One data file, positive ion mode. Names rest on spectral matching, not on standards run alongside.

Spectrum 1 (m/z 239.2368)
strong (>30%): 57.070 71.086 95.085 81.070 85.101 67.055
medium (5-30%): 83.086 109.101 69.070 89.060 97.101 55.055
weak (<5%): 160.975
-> Ion formula C16H31O+; adduct and structure open. Class: Fatty Acyls. Confidence 1.00. It comes off at 467 s.
Fragment ions: 55.055 = C4H7+ | 57.070 = C4H9+ | 67.055 = C5H7+ | 69.070 = C5H9+ | 71.086 = C5H11+ | 81.070 = C6H9+ | 83.086 = C6H11+ | 85.101 = C6H13+ | 95.085 = C7H11+ | 97.101 = C7H13+ | 109.101 = C8H13+

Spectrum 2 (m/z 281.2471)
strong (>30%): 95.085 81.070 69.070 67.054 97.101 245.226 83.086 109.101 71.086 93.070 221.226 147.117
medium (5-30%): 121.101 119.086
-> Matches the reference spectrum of FA 18:2: C18H32O2, ion [M+H]+. It comes off at 474 s.
Fragment ions: 67.054 = C5H7+ | 69.070 = C5H9+ | 71.086 = C5H11+ | 81.070 = C6H9+ | 83.086 = C6H11+ | 93.070 = C7H9+ | 95.085 = C7H11+ | 97.101 = C7H13+ | 109.101 = C8H13+ | 119.086 = C9H11+ | 121.101 = C9H13+ | 147.117 = C11H15+ | 221.226 = C16H29+ loss of C2H4O2 | 245.226 = C18H29+ loss of 2 H2O

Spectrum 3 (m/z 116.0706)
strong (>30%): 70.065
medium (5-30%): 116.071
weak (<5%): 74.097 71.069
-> Ion C5H10NO2+, likely [M+H]+ of C5H9NO2; structure open. Class: Carboxylic acids and derivatives. Confidence 0.91. It comes off at 627 s.
Possible structures for C5H9NO2 [M+H]+ (probability): Proline, O=C(O)C1CCCN1 (0.38) | 2-amino-3-methylbut-3-enoic acid, C=C(C)C(N)C(=O)O (0.05) | Allylglycine, C=CCC(N)C(=O)O (0.05) | none of these (0.52)
Fragment ions: 70.065 = C4H8N+ loss of CH2O2 | 116.071 = C5H10NO2+ (precursor)

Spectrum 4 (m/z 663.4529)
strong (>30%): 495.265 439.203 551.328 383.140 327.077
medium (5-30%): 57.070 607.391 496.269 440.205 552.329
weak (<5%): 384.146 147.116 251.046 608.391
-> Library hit: Tris(2,4-di-tert-butylphenyl)phosphate; C42H63O4P; [M+H]+; CC(C)(C)c1ccc(OP(=O)(Oc2ccc(C(C)(C)C)cc2C(C)(C)C)Oc2ccc(C(C)(C)C)cc2C(C)(C)C)c(C(C)(C)C)c1. (Organic acids and derivatives / Organic phosphoric acids and derivatives). It comes off at 637 s.
Fragment ions: 327.077 = C18H16O4P+ | 383.140 = C22H24O4P+ | 439.203 = C26H32O4P+ | 495.265 = C30H40O4P+ | 551.328 = C34H48O4P+ | 607.391 = C38H56O4P+ loss of C4H8

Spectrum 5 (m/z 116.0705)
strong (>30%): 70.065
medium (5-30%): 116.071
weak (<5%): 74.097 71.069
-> Ion C5H10NO2+, likely [M+H]+ of C5H9NO2; structure open. Class: Carboxylic acids and derivatives. Confidence 0.91. It comes off at 657 s.
Possible structures for C5H9NO2 [M+H]+ (probability): Proline, O=C(O)C1CCCN1 (0.38) | 2-amino-3-methylbut-3-enoic acid, C=C(C)C(N)C(=O)O (0.05) | Allylglycine, C=CCC(N)C(=O)O (0.05) | none of these (0.52)
Fragment ions: 70.065 = C4H8N+ loss of CH2O2 | 116.071 = C5H10NO2+ (precursor)

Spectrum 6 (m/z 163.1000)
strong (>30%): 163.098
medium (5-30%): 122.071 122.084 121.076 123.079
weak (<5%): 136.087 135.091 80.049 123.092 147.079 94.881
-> Ion formula C8H11N4+; adduct and structure open. Confidence 0.92. It comes off at 701 s.
Fragment ions: 80.049 = C5H6N+ loss of C3H5N3 | 121.076 = C7H9N2+ loss of CH2N2 | 122.071 = C6H8N3+ loss of C2H3N | 122.084 = C7H10N2+• | 123.079 = C6H9N3+• | 123.092 = C7H11N2+ loss of CN2 | 136.087 = C7H10N3+ loss of HCN | 163.098 = C8H11N4+ (precursor)

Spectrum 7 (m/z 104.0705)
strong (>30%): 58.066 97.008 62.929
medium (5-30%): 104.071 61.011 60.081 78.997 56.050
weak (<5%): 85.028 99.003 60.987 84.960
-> Ion C4H10NO2+, likely [M+H]+ of C4H9NO2; structure open. Confidence 0.91. It comes off at 739 s.
Possible structures for C4H9NO2 [M+H]+ (probability): 2-aminobutyric acid, CCC(N)C(=O)O (0.21) | none of these (0.79)
Fragment ions: 56.050 = C3H6N+ loss of CH4O2 | 58.066 = C3H8N+ loss of CH2O2 | 60.081 = C3H10N+ loss of CO2 | 104.071 = C4H10NO2+ (precursor)

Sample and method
Source given for the study: C57BL/6N
Instrument: Q Exactive
Preparation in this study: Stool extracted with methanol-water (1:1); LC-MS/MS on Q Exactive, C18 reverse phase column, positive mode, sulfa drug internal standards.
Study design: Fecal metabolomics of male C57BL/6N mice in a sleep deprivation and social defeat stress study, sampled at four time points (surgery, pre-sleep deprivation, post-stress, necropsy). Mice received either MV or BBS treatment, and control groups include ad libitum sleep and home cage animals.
This injection: method: C18 reverse phase, positive mode, Q Exactive; material: control food; extract: methanol-water (1:1); latitude and longitude as deposited: 42.06 N, 87.67 W; time: necropsy
Title: ONR Primary - Stool
